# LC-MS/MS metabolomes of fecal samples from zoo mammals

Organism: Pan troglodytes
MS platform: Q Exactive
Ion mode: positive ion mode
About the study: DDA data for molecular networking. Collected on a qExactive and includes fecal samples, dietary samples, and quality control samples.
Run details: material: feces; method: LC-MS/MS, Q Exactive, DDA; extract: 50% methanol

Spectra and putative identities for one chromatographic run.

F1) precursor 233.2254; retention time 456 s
67.0543 41 C5H7+ loss of C12H22
69.0700 8 C5H9+ loss of C12H20
79.0543 11 C6H7+ loss of C11H22
81.0699 74 C6H9+ loss of C11H20
83.0854 11 C6H11+ loss of C11H18
93.0699 23 C7H9+ loss of C10H20
95.0854 74 C7H11+ loss of C10H18
97.1012 8 C7H13+ loss of C10H16
107.0854 21 C8H11+ loss of C9H18
109.1011 30 C8H13+ loss of C9H16
121.1011 100 C9H13+ loss of C8H16
123.1167 13 C9H15+ loss of C8H14
135.1167 62 C10H15+ loss of C7H14
137.1324 13 C10H17+ loss of C7H12
149.1325 21 C11H17+ loss of C6H12
151.1484 10 C11H19+ loss of C6H10
163.1477 9 C12H19+ loss of C5H10
233.2261 98 C17H29+ precursor
Call: Ion formula C17H29+; adduct and structure open. Estimated probability 1.00.

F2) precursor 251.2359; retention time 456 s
57.0702 17 C4H9+ loss of C13H22O
67.0543 40 C5H7+ loss of C12H24O
69.0700 35 C5H9+ loss of C12H22O
71.0491 15 C4H7O+ loss of C13H24
81.0698 87 C6H9+ loss of C11H22O
83.0855 31 C6H11+ loss of C11H20O
93.0698 15 C7H9+ loss of C10H22O
95.0854 100 C7H11+ loss of C10H20O
97.1012 31 C7H13+ loss of C10H18O
107.0854 16 C8H11+ loss of C9H20O
109.1011 43 C8H13+ loss of C9H18O
113.0709 15
121.1011 49 C9H13+ loss of C8H18O
123.1166 22 C9H15+ loss of C8H16O
135.1167 36 C10H15+ loss of C7H16O
169.1586 26
233.2260 21 C17H29+ loss of H2O
251.2366 61 C17H31O+ precursor
Call: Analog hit: FA 18:1 | [M+H-H2O]+ | delta -14.0157 | -CH2. 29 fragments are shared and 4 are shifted. Ion formula C17H31O+.

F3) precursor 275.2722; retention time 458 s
57.0702 14 C4H9+
67.0543 15 C5H7+
69.0700 24 C5H9+
81.0698 73 C6H9+ loss of C14H26
83.0854 25 C6H11+ loss of C14H24
93.0698 17 C7H9+ loss of C13H26
95.0854 100 C7H11+ loss of C13H24
97.1011 24 C7H13+ loss of C13H22
107.0854 34 C8H11+ loss of C12H24
109.1011 83 C8H13+ loss of C12H22
121.1011 36 C9H13+ loss of C11H22
123.1167 47 C9H15+ loss of C11H20
135.1167 55 C10H15+ loss of C10H20
149.1324 87 C11H17+ loss of C9H18
163.1480 65 C12H19+ loss of C8H16
177.1636 27 C13H21+ loss of C7H14
219.2105 19 C16H27+ loss of C4H8
275.2730 63 C20H35+ precursor
Call: Ion formula C20H35+; adduct and structure open. Estimated probability 1.00.

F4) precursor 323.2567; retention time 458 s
69.0700 45 C5H9+
81.0699 78 C6H9+
83.0854 29 C6H11+
95.0855 100 C7H11+
97.1012 48 C7H13+
99.0440 73 C5H7O2+
107.0855 42 C8H11+
109.1012 100 C8H13+
111.1168 61 C8H15+
121.1012 52 C9H13+
123.1168 89 C9H15+
135.1168 56 C10H15+ loss of C10H20O3
137.1324 44 C10H17+ loss of C10H18O3
149.1329 37 C11H17+ loss of C9H18O3
161.1324 28 C12H17+ loss of C8H18O3
163.1480 29 C12H19+ loss of C8H16O3
191.1791 28 C14H23+ loss of C6H12O3
193.1950 52 C14H25+ loss of C6H10O3
Call: Ion formula C20H35O3+; adduct and structure open. Estimated probability 1.00.

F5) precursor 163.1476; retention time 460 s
69.0699 6 C5H9+ loss of C7H10
79.0543 4 C6H7+ loss of C6H12
81.0698 26 C6H9+ loss of C6H10
82.0138 6
83.0854 5 C6H11+ loss of C6H8
93.0698 14 C7H9+ loss of C5H10
95.0854 13 C7H11+ loss of C5H8
100.0243 24
105.0335 19
107.0855 45 C8H11+ loss of C4H8
118.0351 7
121.0944 10
121.1013 16 C9H13+ loss of C3H6
121.9570 5
122.0712 4
135.1167 8 C10H15+ loss of C2H4
139.1058 5
163.1481 100 C12H19+ precursor
Call: Ion formula C12H19+; adduct and structure open. Estimated probability 0.99.

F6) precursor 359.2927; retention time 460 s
81.0698 59 C6H9+
93.0699 15 C7H9+
95.0855 74 C7H11+
107.0855 32 C8H11+
109.1011 48 C8H13+
121.1011 60 C9H13+
123.1169 20 C9H15+
135.1167 100 C10H15+
149.1324 80 C11H17+
163.1480 45 C12H19+ loss of C12H20O2
177.1274 22 C12H17O+ loss of C12H22O
177.1637 18 C13H21+ loss of C11H18O2
181.1219 23 C11H17O2+ loss of C13H22
189.1637 16 C14H21+ loss of C10H18O2
195.1378 40 C12H19O2+ loss of C12H20
249.1850 22 C16H25O2+ loss of C8H14
263.2002 19 C17H27O2+ loss of C7H12
359.2944 56 C24H39O2+ precursor
Call: [M+H-H2O]+ of Lithocholic acid (C24H40O3); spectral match. CC(CCC(=O)O)C1CCC2C3CCC4CC(O)CCC4(C)C3CCC12C Regioisomers cannot be ruled out by MS2. Compound class: Lipids and lipid-like molecules > Steroids and steroid derivatives.

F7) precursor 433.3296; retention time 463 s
85.0648 4
113.0596 7 C6H9O2+
147.1165 4
159.1167 3
161.1322 4 C12H17+
173.1325 2
255.2104 67 C19H27+ loss of C8H18O4
273.2210 100 C19H29O+ loss of C8H16O3
357.2782 8 C24H37O2+ loss of C3H8O2
397.3097 2
415.3199 19 C27H43O3+ loss of H2O
433.3319 2 C27H45O4+ precursor
Call: Ion formula C27H45O4+; adduct and structure open. Estimated probability 1.00.

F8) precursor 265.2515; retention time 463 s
55.0546 24 C4H7+
57.0702 37 C4H9+
67.0544 36 C5H7+ loss of C13H26O
69.0700 84 C5H9+ loss of C13H24O
81.0699 73 C6H9+ loss of C12H24O
83.0855 79 C6H11+ loss of C12H22O
95.0855 95 C7H11+ loss of C11H22O
97.1012 93 C7H13+ loss of C11H20O
107.0855 30 C8H11+ loss of C10H22O
109.1012 60 C8H13+ loss of C10H20O
111.1168 44 C8H15+ loss of C10H18O
121.1011 68 C9H13+ loss of C9H20O
123.1167 32 C9H15+ loss of C9H18O
135.1168 71 C10H15+ loss of C8H18O
149.1325 54 C11H17+ loss of C7H16O
163.1481 30 C12H19+ loss of C6H14O
247.2418 79 C18H31+ loss of H2O
265.2523 100 C18H33O+ precursor
Call: Ion formula C18H33O+; adduct and structure open. Likely class: Fatty Acyls. Estimated probability 1.00.

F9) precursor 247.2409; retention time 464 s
67.0543 19 C5H7+ loss of C13H24
69.0700 12 C5H9+ loss of C13H22
79.0542 9 C6H7+ loss of C12H24
81.0699 40 C6H9+ loss of C12H22
83.0855 12 C6H11+ loss of C12H20
93.0699 28 C7H9+ loss of C11H22
95.0855 43 C7H11+ loss of C11H20
107.0855 29 C8H11+ loss of C10H20
109.1011 26 C8H13+ loss of C10H18
121.1011 67 C9H13+ loss of C9H18
123.1167 13 C9H15+ loss of C9H16
135.1167 68 C10H15+ loss of C8H16
149.1325 46 C11H17+ loss of C7H14
151.1485 8 C11H19+ loss of C7H12
163.1481 32 C12H19+ loss of C6H12
177.1637 25 C13H21+ loss of C5H10
191.1795 16 C14H23+ loss of C4H8
247.2419 100 C18H31+ precursor
Call: Ion formula C18H31+; adduct and structure open. Estimated probability 1.00.

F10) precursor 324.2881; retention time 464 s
57.0701 100 C4H9+
69.0699 52 C5H9+
71.0855 91 C5H11+
81.0698 55 C6H9+
83.0854 65 C6H11+
85.1011 60 C6H13+
95.0854 57 C7H11+
97.1011 61 C7H13+
109.1011 38 C8H13+
121.1011 49 C9H13+
135.1166 70 C10H15+ loss of C10H23NO2
139.1116 42 C9H15O+ loss of C11H23NO
149.1324 61 C11H17+ loss of C9H21NO2
153.1273 38 C10H17O+ loss of C10H21NO
163.1480 48 C12H19+ loss of C8H19NO2
177.1636 38 C13H21+ loss of C7H17NO2
247.2417 93 C18H31+ loss of C2H7NO2
265.2521 40 C18H33O+ loss of C2H5NO
Call: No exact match. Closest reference: FA 18:1 amide ([M+H]+ 282.2791), shifted by +42.0106 (+C2H2O). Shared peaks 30, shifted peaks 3. That gives C20H37NO2 ([M+H]+). Probably an acetyl group added; the site is not known. The formula is firmer than the structure.

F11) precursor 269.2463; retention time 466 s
55.0546 26 C4H7+
57.0701 23 C4H9+
67.0543 41 C5H7+
69.0699 35 C5H9+
81.0698 67 C6H9+ loss of C11H24O2
83.0854 29 C6H11+ loss of C11H22O2
87.0440 100 C4H7O2+ loss of C13H26
93.0699 30 C7H9+ loss of C10H24O2
95.0855 72 C7H11+ loss of C10H22O2
97.1012 24 C7H13+ loss of C10H20O2
101.0597 22 C5H9O2+ loss of C12H24
107.0855 33 C8H11+ loss of C9H22O2
109.1011 34 C8H13+ loss of C9H20O2
121.1011 81 C9H13+ loss of C8H20O2
135.1167 61 C10H15+ loss of C7H18O2
228.2323 22
251.2364 24 C17H31O+ loss of H2O
269.2478 31 C17H33O2+ precursor
Call: Ion formula C17H33O2+; adduct and structure open. Estimated probability 1.00.

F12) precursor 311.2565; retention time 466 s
55.0546 5 C4H7+
67.0543 9 C5H7+
69.0700 8 C5H9+
71.0492 4
81.0698 18 C6H9+
83.0855 6 C6H11+
85.0284 13 C4H5O2+
87.0440 10 C4H7O2+
93.0699 6 C7H9+
95.0491 12 C6H7O+
95.0855 18 C7H11+
97.1011 5 C7H13+
107.0855 5 C8H11+
109.1012 8 C8H13+
113.0596 100 C6H9O2+ loss of C13H26O
121.1012 7 C9H13+ loss of C10H22O3
135.1168 5 C10H15+ loss of C9H20O3
293.2476 10 C19H33O2+ loss of H2O
Call: Ion formula C19H35O3+; adduct and structure open. Estimated probability 1.00.

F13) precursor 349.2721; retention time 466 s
69.0700 3 C5H9+
81.0700 3 C6H9+
83.0854 3 C6H11+
95.0854 3 C7H11+
107.0856 3 C8H11+
119.0853 3 C9H11+
121.1013 3 C9H13+
123.0803 20 C8H11O+
135.1165 2 C10H15+
149.1320 4 C11H17+
179.1429 8 C12H19O+ loss of C10H18O2
275.2005 3 C18H27O2+ loss of C4H10O
289.2534 3 C20H33O+ loss of C2H4O2
293.2105 45 C18H29O3+ loss of C4H8
303.2675 3 C21H35O+ loss of CH2O2
307.2260 3 C19H31O3+ loss of C3H6
331.2626 10 C22H35O2+ loss of H2O
349.2732 100 C22H37O3+ precursor
Call: Ion formula C22H37O3+; adduct and structure open. Estimated probability 0.99.

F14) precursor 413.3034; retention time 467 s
69.0700 75 C5H9+
81.0698 21 C6H9+
95.0853 20 C7H11+
97.0651 24 C6H9O+
107.0855 19 C8H11+
109.1011 16 C8H13+
115.0752 24 C6H11O2+
121.1012 25 C9H13+
135.1169 20 C10H15+
145.1016 18 C11H13+
159.1169 21 C12H15+
241.1949 19
251.1792 48
269.1898 100 C19H25O+ loss of C8H16O2
281.2259 30
299.2367 20 C21H31O+ loss of C6H10O2
395.2950 39 C27H39O2+ loss of H2O
413.3088 28 C27H41O3+ precursor
Call: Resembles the [M+H-H2O]+ spectrum of Tigogenin (CC1CCC2(OC1)OC1CC3C4CCC5CC(O)CCC5(C)C4CCC3(C)C1C2C, m/z 399.3258); the precursor differs by +O -H2. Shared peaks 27, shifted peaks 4. That gives C27H41O3+. The scaffold is a hypothesis.

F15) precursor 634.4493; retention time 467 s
57.0701 16 C4H9+ (*CCCC)
71.0856 41 C5H11+ (*CCCCC)
85.1012 24 C6H13+ (*CCCCCC)
87.0440 14 C4H7O2+
89.0596 100 C4H9O2+ (*CCOCCO)
121.0647 17 C8H9O+
131.0697 4 C6H11O3+
133.0859 57 C6H13O3+ (*CCOCCOCCO)
147.0804 11 C10H11O+
149.0964 3 C10H13O+
165.0910 14 C10H13O2+
177.1120 6 C8H17O4+ (*CCOCCOCCOCCO)
209.1167 3 C12H17O3+
247.2058 26 C17H27O+ (*CCOc1ccc(CCCCCCCCC)cc1)
291.2316 28 C19H31O2+ (*CCOCCOc1ccc(CCCCCCCCC)cc1)
Call: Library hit: Nonoxynol-9; C33H60O10; [M+NH4]+; CCCCCCCCCc1ccc(OCCOCCOCCOCCOCCOCCOCCOCCOCCO)cc1. Compound class: Benzenoids / Phenol ethers.

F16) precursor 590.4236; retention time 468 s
57.0702 13 C4H9+
71.0856 33 C5H11+
85.1011 19 C6H13+
87.0440 12 C4H7O2+
89.0596 100
121.0648 21 C8H9O+
131.0706 3
133.0858 58
147.0806 7 C10H11O+
149.0963 4
165.0909 17 C10H13O2+
177.1130 8
209.1180 4
247.2056 26 C17H27O+
291.2314 28 C19H31O2+
Call: Likely formula C31H56O9 ([M+NH4]+, ion C31H60NO9+). Likely class: Phenol ethers. Estimated probability 0.98.
Chance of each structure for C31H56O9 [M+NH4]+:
- CCCCCCCCCc1ccc(OCCOCCOCCOCCOCCOCCOCCOCCO)cc1, p=42%
- CCCCCCC(C)(C)c1ccc(OCCOCCOCCOCCOCCOCCOCCOCCO)cc1, p=7%
- CCC(C)CCC(CC)c1ccc(OCCOCCOCCOCCOCCOCCOCCOCCO)cc1, p=3%
- not listed, p=48%

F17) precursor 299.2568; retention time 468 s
55.0545 20 C4H7+
57.0702 27 C4H9+
67.0543 20 C5H7+
69.0700 73 C5H9+
71.0856 82 C5H11+
81.0698 52 C6H9+
83.0855 93 C6H11+
95.0855 71 C7H11+
97.1011 88 C7H13+
99.0803 100 C6H11O+
109.1012 46 C8H13+ loss of C10H22O3
111.1168 39 C8H15+ loss of C10H20O3
121.1011 20 C9H13+ loss of C9H22O3
123.1167 26 C9H15+ loss of C9H20O3
133.1012 18 C10H13+ loss of C8H22O3
147.1167 20 C11H15+ loss of C7H20O3
149.1324 23 C11H17+ loss of C7H18O3
161.1325 20 C12H17+ loss of C6H18O3
Call: Ion formula C18H35O3+; adduct and structure open. Likely class: Fatty Acyls. Estimated probability 1.00.

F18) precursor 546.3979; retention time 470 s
57.0702 17 C4H9+
71.0856 35 C5H11+
85.1012 22 C6H13+
87.0440 5 C4H7O2+
89.0597 100
121.0648 28 C8H9O+
133.0860 66
147.0806 9 C10H11O+
165.0911 27 C10H13O2+
177.1120 7
194.0273 3
209.1163 5 C12H17O3+
247.2061 26 C17H27O+
291.2308 35 C19H31O2+
340.2089 3
357.1459 5
409.1903 3
447.3450 3
Call: Likely formula C29H52O8 ([M+NH4]+, ion C29H56NO8+). Estimated probability 0.98.
Chance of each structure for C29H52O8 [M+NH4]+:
- CCCCCCCCCc1ccc(OCCOCCOCCOCCOCCOCCOCCO)cc1, p=49%
- CCCCCCC(C)(C)c1ccc(OCCOCCOCCOCCOCCOCCOCCO)cc1, p=6%
- CCC(C)CCC(CC)c1ccc(OCCOCCOCCOCCOCCOCCOCCO)cc1, p=5%
- CC(C)CCCCCCc1ccc(OCCOCCOCCOCCOCCOCCOCCO)cc1, p=3%
- not listed, p=37%

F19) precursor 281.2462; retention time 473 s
55.0545 18 C4H7+
57.0701 94 C4H9+
67.0543 44 C5H7+
69.0699 37 C5H9+
71.0855 99 C5H11+
79.0542 22 C6H7+
81.0698 100 C6H9+
83.0854 36 C6H11+ loss of C12H22O2
95.0854 45 C7H11+ loss of C11H22O2
97.1011 33 C7H13+ loss of C11H20O2
107.0854 42 C8H11+ loss of C10H22O2
109.1011 33 C8H13+ loss of C10H20O2
119.0855 16 C9H11+ loss of C9H22O2
121.1010 15 C9H13+ loss of C9H20O2
123.1167 44 C9H15+ loss of C9H18O2
133.1010 28 C10H13+ loss of C8H20O2
141.1272 55 C9H17O+ loss of C9H16O
245.2261 15 C18H29+ loss of 2 H2O
Call: Ion formula C18H33O2+; adduct and structure open. Likely class: Fatty Acyls. Estimated probability 1.00.

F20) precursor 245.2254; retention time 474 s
57.0701 12 C4H9+ loss of C14H20
67.0544 9 C5H7+ loss of C13H22
81.0697 10 C6H9+ loss of C12H20
91.0542 20 C7H7+ loss of C11H22
93.0697 13 C7H9+ loss of C11H20
95.0855 18 C7H11+ loss of C11H18
105.0699 16 C8H9+ loss of C10H20
109.1010 13 C8H13+ loss of C10H16
119.0854 36 C9H11+ loss of C9H18
121.1011 20 C9H13+ loss of C9H16
133.1012 50 C10H13+ loss of C8H16
135.1167 12 C10H15+ loss of C8H14
147.1168 33 C11H15+ loss of C7H14
149.1325 12 C11H17+ loss of C7H12
161.1324 31 C12H17+ loss of C6H12
163.1482 12 C12H19+ loss of C6H10
175.1480 15 C13H19+ loss of C5H10
245.2261 100 C18H29+ precursor
Call: Ion formula C18H29+; adduct and structure open. Estimated probability 1.00.

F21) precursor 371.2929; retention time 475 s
81.0698 32 C6H9+
95.0854 34 C7H11+
107.0854 26 C8H11+
109.1011 37 C8H13+
121.1011 30 C9H13+
135.1166 44 C10H15+
147.1167 30 C11H15+
149.1324 39 C11H17+
161.1323 36 C12H17+
175.1480 26 C13H19+ loss of C12H20O2
215.1790 44 C16H23+ loss of C9H16O2
229.1945 24 C17H25+ loss of C8H14O2
235.1689 27 C15H23O2+ loss of C10H16
261.1844 32 C17H25O2+ loss of C8H14
275.2003 23 C18H27O2+ loss of C7H12
321.2572 22 C24H33+ loss of CH6O2
339.2674 24 C24H35O+ loss of CH4O
371.2940 100 C25H39O2+ precursor
Call: Ion formula C25H39O2+; adduct and structure open. Likely class: Steroids and steroid derivatives. Estimated probability 1.00.

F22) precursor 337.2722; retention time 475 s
67.0543 36 C5H7+
69.0699 17 C5H9+
81.0698 55 C6H9+
83.0854 14 C6H11+
85.0284 50 C4H5O2+
87.0440 21 C4H7O2+
93.0699 21 C7H9+
95.0490 18 C6H7O+
95.0854 44 C7H11+
107.0854 15 C8H11+
109.1011 25 C8H13+
113.0596 100 C6H9O2+
121.1011 46 C9H13+
123.1167 16 C9H15+
133.1010 14 C10H13+
135.1167 40 C10H15+
147.1168 14 C11H15+ loss of C10H22O3
219.2104 31 C16H27+ loss of C5H10O3
Call: Ion formula C21H37O3+; adduct and structure open. Estimated probability 0.99.

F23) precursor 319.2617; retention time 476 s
67.0543 16 C5H7+
79.0541 6 C6H7+
81.0698 19 C6H9+
87.0440 26 C4H7O2+
93.0698 13 C7H9+
95.0491 16 C6H7O+
95.0854 17 C7H11+
105.0697 6 C8H9+
107.0855 8 C8H11+
109.1011 7 C8H13+
113.0596 100 C6H9O2+
119.0855 6 C9H11+
121.1011 11 C9H13+ loss of C12H22O2
131.0855 6 C10H11+ loss of C11H24O2
133.1010 8 C10H13+ loss of C11H22O2
135.1166 7 C10H15+ loss of C11H20O2
147.1167 6 C11H15+ loss of C10H20O2
245.2261 7 C18H29+ loss of C3H6O2
Call: Ion formula C21H35O2+; adduct and structure open. Estimated probability 1.00.

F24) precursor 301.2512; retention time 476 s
67.0543 59 C5H7+
81.0334 79 C5H5O+
81.0699 72 C6H9+
95.0490 24 C6H7O+
95.0854 85 C7H11+
107.0490 52 C7H7O+ loss of C14H26
109.1012 36 C8H13+ loss of C13H20O
121.1009 36 C9H13+ loss of C12H20O
123.1167 31 C9H15+ loss of C12H18O
131.0853 26 C10H11+ loss of C11H22O
135.1166 25 C10H15+ loss of C11H18O
145.1010 24 C11H13+ loss of C10H20O
147.1164 23 C11H15+ loss of C10H18O
171.1161 24 C13H15+ loss of C8H18O
185.1326 24 C14H17+ loss of C7H16O
199.1487 24 C15H19+ loss of C6H14O
283.2417 52 C21H31+ loss of H2O
301.2521 100 C21H33O+ precursor
Call: Ion formula C21H33O+; adduct and structure open. Estimated probability 0.99.
Chance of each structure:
- 2-[(1E,8Z,11Z)-heptadeca-1,8,11-trienyl]furan, CCCCCC=CCC=CCCCCCC=Cc1ccco1 as [M+H]+, p=38%
- 1,4-Epoxy-16-hydroxyheneicos-1,3,12,14-tetraene, CCCCCC(O)C=CC=CCCCCCCCc1ccco1 as [M+H-H2O]+, p=9%
- not listed, p=53%

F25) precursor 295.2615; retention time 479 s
55.0546 30 C4H7+
67.0543 57 C5H7+
69.0700 73 C5H9+
81.0335 32 C5H5O+
81.0698 90 C6H9+
83.0855 60 C6H11+
87.0441 100 C4H7O2+
93.0699 37 C7H9+
95.0854 75 C7H11+
97.1013 28 C7H13+ loss of C12H22O2
107.0854 29 C8H11+ loss of C11H24O2
109.1011 44 C8H13+ loss of C11H22O2
113.0597 60 C6H9O2+ loss of C13H26
113.0712 38
121.1015 39 C9H13+ loss of C10H22O2
135.1167 25 C10H15+ loss of C9H20O2
213.0165 38
295.2624 82 C19H35O2+ precursor
Call: Ion formula C19H35O2+; adduct and structure open. Estimated probability 0.99.

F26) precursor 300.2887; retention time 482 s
57.0703 4
60.0447 10 C2H6NO+
62.0602 26 C2H8NO+
69.0699 4
71.0857 4
72.0444 3
83.0856 6 C6H11+
95.0854 4 C7H11+
97.1010 10 C7H13+
111.1170 3
113.0708 12
191.0116 3
235.8956 4
237.0174 2
240.2684 100 C16H34N+ loss of C2H4O2
240.2929 4
282.2789 27 C18H36NO+ loss of H2O
300.2903 4 C18H38NO2+ precursor
Call: Likely formula C18H37NO2 ([M+H]+, ion C18H38NO2+). Estimated probability 0.96.

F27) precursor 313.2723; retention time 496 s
55.0182 4
55.0546 3
57.0702 4 C4H9+
67.0544 5 C5H7+
69.0699 7 C5H9+
71.0493 5 C4H7O+
81.0698 7 C6H9+
83.0856 8 C6H11+
85.0284 7 C4H5O2+
87.0440 9 C4H7O2+
95.0491 12 C6H7O+
95.0855 7 C7H11+
97.1011 7 C7H13+
107.0856 3
109.1011 4
113.0596 100 C6H9O2+
121.1012 5 C9H13+ loss of C10H24O3
295.2626 11 C19H35O2+ loss of H2O
Call: Ion formula C19H37O3+; adduct and structure open. Estimated probability 0.99.

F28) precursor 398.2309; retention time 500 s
149.0233 100 C8H5O3+
240.1018 5 C15H14NO2+ loss of C9H18O2
268.0964 6 C16H14NO3+ loss of C8H18O
296.1272 10 C18H18NO3+ loss of C6H14O
357.1465 29
369.1921 4
398.2317 48 C24H32NO4+ precursor
Call: Ion formula C24H32NO4+; adduct and structure open. Likely class: Benzene and substituted derivatives. Estimated probability 1.00.

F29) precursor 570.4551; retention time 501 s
89.0596 100 C4H9O2+
133.0858 63 C6H13O3+
177.1119 13 C8H17O4+
Call: Likely formula C29H60O9 ([M+NH4]+, ion C29H64NO9+). Likely class: Organooxygen compounds. Estimated probability 0.95.
Chance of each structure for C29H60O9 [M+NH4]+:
- CCCCCCCCCCCC(C)OCCOCCOCCOCCOCCOCCOCCOCCO, p=26%
- CCCCCCCCCCCCCOCCOCCOCCOCCOCCOCCOCCOCCO, p=14%
- CCCCCCCCCCC(CC)OCCOCCOCCOCCOCCOCCOCCOCCO (in silico), p=4%
- CCCCCCC(CCCCCC)OCCOCCOCCOCCOCCOCCOCCOCCO (in silico), p=3%
- not listed, p=53%
